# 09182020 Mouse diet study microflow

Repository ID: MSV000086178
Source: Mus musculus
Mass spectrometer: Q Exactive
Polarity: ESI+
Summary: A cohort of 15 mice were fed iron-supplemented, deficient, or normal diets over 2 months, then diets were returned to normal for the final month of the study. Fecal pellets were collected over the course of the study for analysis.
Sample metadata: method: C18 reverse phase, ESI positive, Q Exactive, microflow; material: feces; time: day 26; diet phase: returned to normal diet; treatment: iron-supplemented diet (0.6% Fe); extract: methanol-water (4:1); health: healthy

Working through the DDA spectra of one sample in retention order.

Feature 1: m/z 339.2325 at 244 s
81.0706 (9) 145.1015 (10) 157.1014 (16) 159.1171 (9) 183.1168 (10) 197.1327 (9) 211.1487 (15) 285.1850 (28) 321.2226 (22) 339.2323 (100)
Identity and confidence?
Composition C23H31O2+; not identified further. Likely class: Steroids and steroid derivatives.
Peaks: 81.0706: C6H9+; 145.1015: C11H13+ loss of C12H18O2; 157.1014: C12H13+ loss of C11H18O2; 159.1171: C12H15+ loss of C11H16O2; 183.1168: C14H15+ loss of C9H16O2; 197.1327: C15H17+ loss of C8H14O2; 211.1487: C16H19+ loss of C7H12O2; 285.1850: C19H25O2+ loss of C4H6; 321.2226: C23H29O+ loss of H2O; 339.2323: precursor

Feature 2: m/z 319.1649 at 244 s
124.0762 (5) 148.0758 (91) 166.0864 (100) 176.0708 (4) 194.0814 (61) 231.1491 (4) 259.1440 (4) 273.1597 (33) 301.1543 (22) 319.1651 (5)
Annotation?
Likely formula C17H22N2O4 ([M+H]+, ion C17H23N2O4+).
Peaks: 124.0762: C7H10NO+ loss of C10H13NO3; 148.0758: C9H10NO+ loss of C8H13NO3; 166.0864: C9H12NO2+ loss of C8H11NO2; 176.0708: C10H10NO2+ loss of C7H13NO2; 194.0814: C10H12NO3+ loss of C7H11NO; 231.1491: C14H19N2O+ loss of C3H4O3; 273.1597: C16H21N2O2+ loss of CH2O2; 301.1543: C17H21N2O3+ loss of H2O; 319.1651: precursor

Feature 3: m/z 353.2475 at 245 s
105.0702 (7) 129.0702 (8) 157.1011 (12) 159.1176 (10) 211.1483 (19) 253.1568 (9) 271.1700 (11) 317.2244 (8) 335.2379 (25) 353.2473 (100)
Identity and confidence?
Composition C24H33O2+; not identified further. May be an in-source fragment.
Peaks: 105.0702: C8H9+; 129.0702: C10H9+; 157.1011: C12H13+ loss of C12H20O2; 159.1176: C12H15+ loss of C12H18O2; 211.1483: C16H19+ loss of C8H14O2; 271.1700: C18H23O2+ loss of C6H10; 335.2379: C24H31O+ loss of H2O; 353.2473: precursor

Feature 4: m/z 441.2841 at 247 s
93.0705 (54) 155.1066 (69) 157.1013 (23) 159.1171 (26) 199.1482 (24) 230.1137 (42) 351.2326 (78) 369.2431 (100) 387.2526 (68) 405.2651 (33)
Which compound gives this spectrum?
Likely formula C24H40O7 ([M+H]+, ion C24H41O7+).
Peaks: 93.0705: C7H9+; 155.1066: C9H15O2+; 157.1013: C12H13+; 159.1171: C12H15+; 199.1482: C15H19+; 351.2326: C24H31O2+ loss of H10O5; 369.2431: C24H33O3+ loss of H8O4; 405.2651: C24H37O5+ loss of 2 H2O

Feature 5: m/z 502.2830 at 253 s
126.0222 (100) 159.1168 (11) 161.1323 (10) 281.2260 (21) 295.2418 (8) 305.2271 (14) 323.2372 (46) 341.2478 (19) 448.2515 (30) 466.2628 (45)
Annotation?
Likely formula C25H43NO7S ([M+H]+, ion C25H44NO7S+). Likely class: Steroids and steroid derivatives.
Candidates for C25H43NO7S [M+H]+, with the chance of each: CC(CC(=O)NCCS(=O)(=O)O)C1CCC2C3C(O)C(O)C4CC(O)CCC4(C)C3CCC12C (in silico) (12%); CC(CC(=O)NCCS(=O)(=O)O)C1CCC2C3C(O)CC4CC(O)CCC4(C)C3CC(O)C12C (6%); something else (82%)
Peaks: 126.0222: C2H8NO3S+; 159.1168: C12H15+; 161.1323: C12H17+; 295.2418: C22H31+; 305.2271: C23H29+ loss of C2H15NO7S; 323.2372: C23H31O+ loss of C2H13NO6S; 341.2478: C23H33O2+ loss of C2H11NO5S; 448.2515: C25H38NO4S+ loss of 3 H2O; 466.2628: C25H40NO5S+ loss of 2 H2O

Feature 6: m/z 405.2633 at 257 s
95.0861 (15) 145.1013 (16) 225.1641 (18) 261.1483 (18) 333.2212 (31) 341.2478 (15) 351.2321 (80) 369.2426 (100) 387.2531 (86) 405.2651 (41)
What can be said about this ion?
Composition C24H37O5+; not identified further.
Peaks: 95.0861: C7H11+; 145.1013: C11H13+; 225.1641: C17H21+ loss of C7H16O5; 261.1483: C16H21O3+ loss of C8H16O2; 333.2212: C24H29O+ loss of H8O4; 341.2478: C23H33O2+ loss of CH2O2 + H2O; 351.2321: C24H31O2+ loss of 3 H2O; 369.2426: C24H33O3+ loss of 2 H2O; 387.2531: C24H35O4+ loss of H2O; 405.2651: precursor

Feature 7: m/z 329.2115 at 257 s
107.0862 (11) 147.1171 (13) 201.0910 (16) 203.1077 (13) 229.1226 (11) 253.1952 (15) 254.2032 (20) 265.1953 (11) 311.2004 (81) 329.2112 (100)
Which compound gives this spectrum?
Composition C21H29O3+; not identified further.
Peaks: 107.0862: C8H11+; 147.1171: C11H15+ loss of C10H14O3; 201.0910: C13H13O2+ loss of C8H16O; 203.1077: C13H15O2+ loss of C8H14O; 229.1226: C15H17O2+ loss of C6H12O; 253.1952: C19H25+ loss of C2H4O3; 254.2032: C19H26+•; 265.1953: C20H25+ loss of CH2O2 + H2O; 311.2004: C21H27O2+ loss of H2O; 329.2112: precursor

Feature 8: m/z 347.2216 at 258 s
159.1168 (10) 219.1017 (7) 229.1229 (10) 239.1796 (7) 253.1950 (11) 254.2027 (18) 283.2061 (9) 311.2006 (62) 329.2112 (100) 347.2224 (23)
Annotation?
Composition C21H31O4+; not identified further.
Candidates for C21H32O5 [M+H-H2O]+, with the chance of each: 3a,11b,21-Trihydroxy-20-oxo-5b-pregnan-18-al, CC12CCC(O)CC1CCC1C2C(O)CC2(C=O)C(C(=O)CO)CCC12 (7%); Tetrahydrocortisone, CC12CCC(O)CC1CCC1C2C(=O)CC2(C)C1CCC2(O)C(=O)CO (7%); something else (86%)
Peaks: 159.1168: C12H15+ loss of C9H16O4; 219.1017: C13H15O3+ loss of C8H16O; 229.1229: C15H17O2+ loss of C6H14O2; 239.1796: C18H23+ loss of C3H8O4; 253.1950: C19H25+ loss of C2H6O4; 254.2027: C19H26+•; 283.2061: C20H27O+ loss of CH2O2 + H2O; 311.2006: C21H27O2+ loss of 2 H2O; 329.2112: C21H29O3+ loss of H2O; 347.2224: precursor

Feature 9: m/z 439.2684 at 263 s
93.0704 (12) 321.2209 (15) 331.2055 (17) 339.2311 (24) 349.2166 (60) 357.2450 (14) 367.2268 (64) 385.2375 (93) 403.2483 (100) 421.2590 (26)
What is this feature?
Likely formula C24H38O7 ([M+H]+, ion C24H39O7+).
Peaks: 93.0704: C7H9+; 321.2209: C23H29O+ loss of CH10O6; 349.2166: C24H29O2+ loss of H10O5; 367.2268: C24H31O3+ loss of H8O4; 385.2375: C24H33O4+ loss of 3 H2O; 403.2483: C24H35O5+ loss of 2 H2O; 421.2590: C24H37O6+ loss of H2O

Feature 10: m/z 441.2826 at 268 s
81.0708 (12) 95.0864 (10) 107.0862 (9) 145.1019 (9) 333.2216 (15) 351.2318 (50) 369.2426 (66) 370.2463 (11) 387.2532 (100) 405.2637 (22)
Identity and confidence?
Likely formula C24H40O7 ([M+H]+, ion C24H41O7+).
Candidates for C24H40O7 [M+H]+, with the chance of each: CC(CCC(=O)O)C1CCC2C3C(O)CC4CC(O)CC(O)(O)C4(C)C3CC(O)C12C (5%); CC(CCC(=O)O)C1CCC2C3C(O)C(O)C4CC(O)C(O)CC4(C)C3CC(O)C12C (in silico) (5%); CC(CCC(=O)O)C1CCC2C3C(CC(O)C12C)C1(C)CCC(O)(O)CC1CC3(O)O (4%); something else (86%)
Peaks: 81.0708: C6H9+; 95.0864: C7H11+; 107.0862: C8H11+; 145.1019: C11H13+; 351.2318: C24H31O2+ loss of H10O5; 369.2426: C24H33O3+ loss of H8O4; 387.2532: C24H35O4+ loss of 3 H2O; 405.2637: C24H37O5+ loss of 2 H2O

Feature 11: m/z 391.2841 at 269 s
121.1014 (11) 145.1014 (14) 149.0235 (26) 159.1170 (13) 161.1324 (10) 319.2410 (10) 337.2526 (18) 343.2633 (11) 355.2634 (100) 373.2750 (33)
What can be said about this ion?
Composition C24H39O4+; not identified further. Likely class: Steroids and steroid derivatives.
Peaks: 145.1014: C11H13+; 149.0235: C8H5O3+; 159.1170: C12H15+; 161.1324: C12H17+; 337.2526: C24H33O+ loss of 3 H2O; 343.2633: C23H35O2+ loss of CH4O2; 355.2634: C24H35O2+ loss of 2 H2O; 373.2750: C24H37O3+ loss of H2O

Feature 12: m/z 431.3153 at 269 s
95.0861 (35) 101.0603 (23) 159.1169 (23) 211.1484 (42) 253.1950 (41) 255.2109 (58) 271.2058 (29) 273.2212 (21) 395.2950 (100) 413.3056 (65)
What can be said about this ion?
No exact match. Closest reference: 5beta-Bufol, CC(CCCC(C)(O)CO)C1CCC2C3C(O)CC4CC(O)CCC4(C)C3CC(O)C12C ([M+H-2H2O]+ 417.3363), shifted by +13.9793 (+O -H2). That gives C27H43O4+. Treat the relationship as a lead only.
Peaks: 95.0861: C7H11+; 159.1169: C12H15+; 211.1484: C16H19+; 253.1950: C19H25+ loss of C8H18O4; 255.2109: C19H27+ loss of C8H16O4; 271.2058: C19H27O+ loss of C8H16O3; 273.2212: C19H29O+ loss of C8H14O3; 395.2950: C27H39O2+ loss of 2 H2O; 413.3056: C27H41O3+ loss of H2O

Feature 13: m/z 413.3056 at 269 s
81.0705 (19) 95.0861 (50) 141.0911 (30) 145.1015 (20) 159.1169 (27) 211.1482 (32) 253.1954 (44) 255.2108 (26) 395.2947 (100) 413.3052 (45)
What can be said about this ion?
Level 3: related to the [M+H-2H2O]+ ion of Anhydroscymnol, CC(CCC1OCC1CO)C1CCC2C3C(O)CC4CC(O)CCC4(C)C3CC(O)C12C, with -H2 (-2.0157 Da). That gives C27H41O3+. The link is tentative. Co-elutes with 12, which gives this ion as a fragment: possibly formed in the source.
Peaks: 141.0911: C8H13O2+; 145.1015: C11H13+; 159.1169: C12H15+; 211.1482: C16H19+; 253.1954: C19H25+ loss of C8H16O3; 255.2108: C19H27+ loss of C8H14O3; 395.2947: C27H39O2+ loss of H2O; 413.3052: precursor

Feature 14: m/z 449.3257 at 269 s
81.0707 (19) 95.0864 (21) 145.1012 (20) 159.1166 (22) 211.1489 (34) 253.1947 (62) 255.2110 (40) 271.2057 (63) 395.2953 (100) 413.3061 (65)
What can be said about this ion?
Composition C27H45O5+; not identified further. Likely class: Steroids and steroid derivatives.
Candidates, with the chance of each: CC(CCCC(C)C1C(O)CC2C3C(O)CC4CC(O)CCC4(C)C3CC(O)C21C)C(=O)O as [M+H-H2O]+ (15%); 7beta,12alpha-Dihydroxy-3-oxo-5beta-cholestan-26-oic acid, CC(CCCC(C)C1CCC2C3C(O)CC4CC(=O)CCC4(C)C3CC(O)C12C)C(=O)O as [M+H]+ (7%); something else (78%)
Peaks: 81.0707: C6H9+; 95.0864: C7H11+; 145.1012: C11H13+; 159.1166: C12H15+; 211.1489: C16H19+; 255.2110: C19H27+ loss of C8H18O5; 271.2057: C19H27O+ loss of C8H18O4; 395.2953: C27H39O2+ loss of 3 H2O; 413.3061: C27H41O3+ loss of 2 H2O

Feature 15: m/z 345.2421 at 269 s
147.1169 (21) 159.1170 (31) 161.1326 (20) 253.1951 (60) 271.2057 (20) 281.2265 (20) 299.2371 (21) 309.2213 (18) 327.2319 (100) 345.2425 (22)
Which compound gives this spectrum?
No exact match. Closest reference: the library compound, CC1(C(=O)O)CCCC2(C)C1CCC13CC(CCC21)C1(CO)OC31 ([M+H-H2O]+ 317.2111), shifted by +28.0313 (+C2H4). Ion formula C22H33O3+. The link is tentative.
Peaks: 147.1169: C11H15+ loss of C11H18O3; 159.1170: C12H15+ loss of C10H18O3; 161.1326: C12H17+ loss of C10H16O3; 253.1951: C19H25+ loss of C3H8O3; 271.2057: C19H27O+ loss of C3H6O2; 281.2265: C21H29+ loss of CH2O2 + H2O; 299.2371: C21H31O+ loss of CH2O2; 309.2213: C22H29O+ loss of 2 H2O; 327.2319: C22H31O2+ loss of H2O; 345.2425: precursor

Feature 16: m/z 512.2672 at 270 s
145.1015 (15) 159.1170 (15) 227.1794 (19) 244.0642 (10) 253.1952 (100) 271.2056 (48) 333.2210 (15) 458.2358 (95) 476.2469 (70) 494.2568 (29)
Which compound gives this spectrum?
Best ion formula, uncertain: C26H42NO7S+.
Peaks: 145.1015: C11H13+; 159.1170: C12H15+; 227.1794: C17H23+; 244.0642: C10H14NO4S+; 253.1952: C19H25+; 271.2056: C19H27O+; 333.2210: C24H29O+ loss of C2H13NO6S; 458.2358: C26H36NO4S+ loss of 3 H2O; 476.2469: C26H38NO5S+ loss of 2 H2O; 494.2568: C26H40NO6S+ loss of H2O

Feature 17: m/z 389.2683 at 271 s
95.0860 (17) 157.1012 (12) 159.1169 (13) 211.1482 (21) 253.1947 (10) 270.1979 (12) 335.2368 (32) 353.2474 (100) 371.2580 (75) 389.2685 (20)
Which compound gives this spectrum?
Composition C24H37O4+; not identified further.
Peaks: 95.0860: C7H11+; 157.1012: C12H13+; 159.1169: C12H15+; 211.1482: C16H19+ loss of C8H18O4; 253.1947: C19H25+ loss of C5H12O4; 270.1979: C19H26O+•; 335.2368: C24H31O+ loss of 3 H2O; 353.2474: C24H33O2+ loss of 2 H2O; 371.2580: C24H35O3+ loss of H2O; 389.2685: precursor

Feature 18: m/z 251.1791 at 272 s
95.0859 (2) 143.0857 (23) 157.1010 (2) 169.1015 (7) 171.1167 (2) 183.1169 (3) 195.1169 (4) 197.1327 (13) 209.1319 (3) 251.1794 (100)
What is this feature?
Composition C19H23+; not identified further.
Peaks: 95.0859: C7H11+ loss of C12H12; 143.0857: C11H11+ loss of C8H12; 157.1010: C12H13+ loss of C7H10; 169.1015: C13H13+ loss of C6H10; 171.1167: C13H15+ loss of C6H8; 183.1169: C14H15+ loss of C5H8; 195.1169: C15H15+ loss of C4H8; 197.1327: C15H17+ loss of C4H6; 209.1319: C16H17+ loss of C3H6; 251.1794: precursor

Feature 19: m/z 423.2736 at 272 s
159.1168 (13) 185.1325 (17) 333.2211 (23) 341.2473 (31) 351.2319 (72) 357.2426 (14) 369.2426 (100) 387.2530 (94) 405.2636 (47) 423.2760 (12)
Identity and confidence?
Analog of 3a-7,12-diketo-cholanic-acid (CC(CCC(=O)O)C1CCC2C3C(=O)CC4CC(O)CCC4(C)C3CC(=O)C12C); mass difference +18.0106, +H2O. Ion formula C24H39O6+. Most simply water added: a hydrated form, or a less dehydrated ion of the same compound, position undetermined. The scaffold is a hypothesis.
Peaks: 159.1168: C12H15+; 185.1325: C14H17+; 333.2211: C24H29O+ loss of H10O5; 341.2473: C23H33O2+ loss of CH6O4; 351.2319: C24H31O2+ loss of H8O4; 369.2426: C24H33O3+ loss of 3 H2O; 387.2530: C24H35O4+ loss of 2 H2O; 405.2636: C24H37O5+ loss of H2O; 423.2760: precursor

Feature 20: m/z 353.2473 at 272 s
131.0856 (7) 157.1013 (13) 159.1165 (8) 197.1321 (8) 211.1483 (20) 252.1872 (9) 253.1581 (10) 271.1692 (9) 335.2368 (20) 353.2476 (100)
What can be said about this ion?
Composition C24H33O2+; not identified further. May be an in-source fragment.
Peaks: 131.0856: C10H11+; 157.1013: C12H13+ loss of C12H20O2; 159.1165: C12H15+ loss of C12H18O2; 197.1321: C15H17+ loss of C9H16O2; 211.1483: C16H19+ loss of C8H14O2; 252.1872: C19H24+•; 271.1692: C18H23O2+ loss of C6H10; 335.2368: C24H31O+ loss of H2O; 353.2476: precursor
